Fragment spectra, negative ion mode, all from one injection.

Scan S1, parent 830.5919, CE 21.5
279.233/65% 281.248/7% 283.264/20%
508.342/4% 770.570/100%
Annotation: phosphatidylcholine; PC 36:2; C44H84NO8P; [M+HCOO]-. Elutes at 15.4 min.
Peaks: m/z 279.233 C18H31O2-; m/z 281.248 C18H33O2-; m/z 283.264 C18H35O2-; m/z 770.570 C43H81NO8P- loss of C2H4O2

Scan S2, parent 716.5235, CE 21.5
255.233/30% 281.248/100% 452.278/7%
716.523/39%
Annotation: Level 3: PE 16:0_18:1 | C39H76NO8P | [M-H]-. Elutes at 15.2 min.
Peaks: m/z 255.233 C16H31O2-; m/z 281.248 C18H33O2-; m/z 452.278 C21H43NO7P-; m/z 716.523 precursor

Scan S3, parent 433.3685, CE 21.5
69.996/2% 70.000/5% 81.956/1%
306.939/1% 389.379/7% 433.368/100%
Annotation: C28H49O3-; most likely C28H50O3 as [M-H]-. No structure assigned. (p = 0.96). Elutes at 15.4 min.
Structure candidates for C28H50O3 [M-H]-, most likely first: 4-hydroxy-6-tricosylpyran-2-one, CCCCCCCCCCCCCCCCCCCCCCCc1cc(O)cc(=O)o1: 0.14; CCCCCCCCCCCCCCCCCCCCCCCCC1=CC(=O)OC1=O (in silico): 0.04; not listed: 0.82
Peaks: m/z 389.379 C27H49O- loss of CO2; m/z 433.368 precursor

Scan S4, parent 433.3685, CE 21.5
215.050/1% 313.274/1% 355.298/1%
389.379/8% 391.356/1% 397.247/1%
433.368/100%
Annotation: Composition C28H49O3-; not identified further. (p = 0.95). Elutes at 15.2 min.
Peaks: m/z 313.274 C19H37O3- loss of C9H12; m/z 389.379 C27H49O- loss of CO2; m/z 433.368 precursor

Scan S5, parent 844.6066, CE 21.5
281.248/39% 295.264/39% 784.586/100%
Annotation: PC 18:1_19:1, C45H86NO8P, [M+HCOO]-; phosphatidylcholine by its class-specific fragments. Elutes at 15.4 min.
Peaks: m/z 281.248 C18H33O2-; m/z 295.264 C19H35O2-; m/z 784.586 C44H83NO8P- loss of C2H4O2

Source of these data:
Sample origin: Solanum lycopersicum
Acquired on: Thermo Q Exactive Plus Orbitrap
Method: C30 reversed phase, negative mode
Extract: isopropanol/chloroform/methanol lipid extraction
Treatment: hypoxia (48 h waterlogging)
Material: roots
Strain: Moneymaker
This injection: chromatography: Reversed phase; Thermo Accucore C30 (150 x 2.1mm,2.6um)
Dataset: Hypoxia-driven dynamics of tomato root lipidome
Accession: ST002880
